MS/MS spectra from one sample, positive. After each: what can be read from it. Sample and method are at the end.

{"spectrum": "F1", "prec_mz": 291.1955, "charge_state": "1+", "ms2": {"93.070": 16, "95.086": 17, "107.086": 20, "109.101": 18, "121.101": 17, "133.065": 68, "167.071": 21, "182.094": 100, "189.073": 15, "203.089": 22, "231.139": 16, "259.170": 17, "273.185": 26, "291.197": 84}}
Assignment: Composition C18H27O3+; not identified further. Estimated probability 1.00. Retention 10.4 min.
Peak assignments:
93.070 C7H9+ (C11H18O3 lost)
95.086 C7H11+ (C11H16O3 lost)
107.086 C8H11+ (C10H16O3 lost)
109.101 C8H13+ (C10H14O3 lost)
121.101 C9H13+ (C9H14O3 lost)
133.065 C9H9O+ (C9H18O2 lost)
167.071 C9H11O3+ (C9H16 lost)
182.094 C10H14O3+•
231.139 C15H19O2+ (C3H8O lost)
259.170 C17H23O2+ (CH4O lost)
273.185 C18H25O2+ (H2O lost)
291.197 C18H27O3+ (precursor)

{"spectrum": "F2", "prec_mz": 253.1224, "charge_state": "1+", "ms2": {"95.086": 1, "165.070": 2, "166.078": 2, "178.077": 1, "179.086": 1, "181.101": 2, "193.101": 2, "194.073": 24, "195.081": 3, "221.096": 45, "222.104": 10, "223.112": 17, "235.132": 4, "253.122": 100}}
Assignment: Composition C17H17O2+; not identified further. Estimated probability 1.00. Retention 10.4 min.
Peak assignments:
165.070 C13H9+ (C4H8O2 lost)
181.101 C14H13+ (C3H4O2 lost)
194.073 C14H10O+•
195.081 C14H11O+ (C3H6O lost)
221.096 C16H13O+ (CH4O lost)
222.104 C16H14O+•
223.112 C16H15O+ (CH2O lost)
253.122 C17H17O2+ (precursor)

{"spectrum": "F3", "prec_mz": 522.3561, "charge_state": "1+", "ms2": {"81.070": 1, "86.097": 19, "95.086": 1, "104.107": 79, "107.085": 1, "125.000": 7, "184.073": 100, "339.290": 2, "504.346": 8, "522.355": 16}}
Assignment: Fragments are those of a lysophosphatidylcholine. Mass fits LPC 18:1, C26H52NO7P, as [M+H]+. Retention 10.4 min.
Peak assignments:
86.097 C5H12N+
104.107 C5H14NO+
125.000 C2H6O4P+
184.073 C5H15NO4P+
504.346 C26H51NO6P+ (H2O lost)
522.355 C26H53NO7P+ (precursor)

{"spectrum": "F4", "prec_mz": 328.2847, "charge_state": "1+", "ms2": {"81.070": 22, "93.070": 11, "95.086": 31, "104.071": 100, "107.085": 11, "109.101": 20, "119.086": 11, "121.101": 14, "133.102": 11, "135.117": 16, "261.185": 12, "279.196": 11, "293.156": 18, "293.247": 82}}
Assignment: Composition C19H38NO3+; not identified further. Estimated probability 0.97. Retention 10.4 min.
Peak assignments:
81.070 C6H9+
93.070 C7H9+
95.086 C7H11+
107.085 C8H11+
109.101 C8H13+
119.086 C9H11+
121.101 C9H13+
133.102 C10H13+ (C9H25NO3 lost)
135.117 C10H15+ (C9H23NO3 lost)
293.247 C19H33O2+ (H2O + NH3 lost)

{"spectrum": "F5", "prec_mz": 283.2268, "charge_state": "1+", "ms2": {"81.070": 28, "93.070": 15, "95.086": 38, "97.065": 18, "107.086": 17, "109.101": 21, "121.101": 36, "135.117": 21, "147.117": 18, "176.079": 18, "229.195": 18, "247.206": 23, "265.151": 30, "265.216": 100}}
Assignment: Level 3: related to FA 18:2;O, with -CH2 (-14.0157 Da). So [M+H]+ of C17H30O3. The scaffold is a hypothesis. Retention 10.4 min.
Peak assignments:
81.070 C6H9+
93.070 C7H9+ (C10H22O3 lost)
95.086 C7H11+ (C10H20O3 lost)
97.065 C6H9O+ (C11H22O2 lost)
107.086 C8H11+ (C9H20O3 lost)
109.101 C8H13+ (C9H18O3 lost)
121.101 C9H13+ (C8H18O3 lost)
135.117 C10H15+ (C7H16O3 lost)
147.117 C11H15+ (C6H16O3 lost)
229.195 C17H25+ (3 H2O lost)
247.206 C17H27O+ (2 H2O lost)
265.216 C17H29O2+ (H2O lost)

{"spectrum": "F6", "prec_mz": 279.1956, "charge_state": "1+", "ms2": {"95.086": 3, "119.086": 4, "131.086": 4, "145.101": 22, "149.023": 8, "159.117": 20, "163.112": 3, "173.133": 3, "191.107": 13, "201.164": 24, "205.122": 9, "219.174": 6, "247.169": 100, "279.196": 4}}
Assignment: Composition C17H27O3+; not identified further. Estimated probability 1.00. Retention 10.4 min.
Peak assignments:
131.086 C10H11+ (C7H16O3 lost)
145.101 C11H13+ (C6H14O3 lost)
159.117 C12H15+ (C5H12O3 lost)
191.107 C12H15O2+ (C5H12O lost)
201.164 C15H21+ (C2H6O3 lost)
205.122 C13H17O2+ (C4H10O lost)
219.174 C15H23O+ (C2H4O2 lost)
247.169 C16H23O2+ (CH4O lost)
279.196 C17H27O3+ (precursor)

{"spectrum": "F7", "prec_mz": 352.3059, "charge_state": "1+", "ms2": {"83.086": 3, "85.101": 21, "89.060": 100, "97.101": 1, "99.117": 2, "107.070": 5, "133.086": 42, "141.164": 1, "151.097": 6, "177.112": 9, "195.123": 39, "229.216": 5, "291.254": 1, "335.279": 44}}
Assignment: Likely formula C18H38O5 ([M+NH4]+, ion C18H42NO5+). Class: Organooxygen compounds. Estimated probability 0.99. Retention 10.5 min.
Chance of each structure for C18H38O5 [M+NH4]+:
37% 2-[2-[2-(2-decoxyethoxy)ethoxy]ethoxy]ethanol, CCCCCCCCCCOCCOCCOCCOCCO
5% 2-[2-[2-[2-(8-methylnonoxy)ethoxy]ethoxy]ethoxy]ethanol, CC(C)CCCCCCCOCCOCCOCCOCCO
58% not listed
Peak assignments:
85.101 C6H13+
107.070 C4H11O3+
151.097 C6H15O4+
195.123 C8H19O5+ (C10H23N lost)
335.279 C18H39O5+ (NH3 lost)

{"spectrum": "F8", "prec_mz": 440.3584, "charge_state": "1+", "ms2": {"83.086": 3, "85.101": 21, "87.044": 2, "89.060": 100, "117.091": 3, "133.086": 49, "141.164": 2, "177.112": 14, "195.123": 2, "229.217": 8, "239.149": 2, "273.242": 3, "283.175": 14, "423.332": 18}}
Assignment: Likely formula C22H46O7 ([M+NH4]+, ion C22H50NO7+). Class: Organooxygen compounds. Estimated probability 1.00. Retention 10.4 min.
Chance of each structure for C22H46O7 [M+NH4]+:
45% CCCCCCCCCCOCCOCCOCCOCCOCCOCCO
6% CC(C)CCCCCCCOCCOCCOCCOCCOCCOCCO
49% not listed
Peak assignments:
85.101 C6H13+
89.060 C4H9O2+
133.086 C6H13O3+
177.112 C8H17O4+
229.217 C14H29O2+
283.175 C12H27O7+ (C10H23N lost)
423.332 C22H47O7+ (NH3 lost)

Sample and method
Source given for the study: environmental samples
Mass spectrometer: Q Exactive
Study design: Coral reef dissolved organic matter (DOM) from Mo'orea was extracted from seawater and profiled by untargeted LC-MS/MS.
Sample: method: Q Exactive LC-MS/MS, PPL extract; setting: coral reef, Mo'orea; material: seawater DOM (PPL extract)
Title: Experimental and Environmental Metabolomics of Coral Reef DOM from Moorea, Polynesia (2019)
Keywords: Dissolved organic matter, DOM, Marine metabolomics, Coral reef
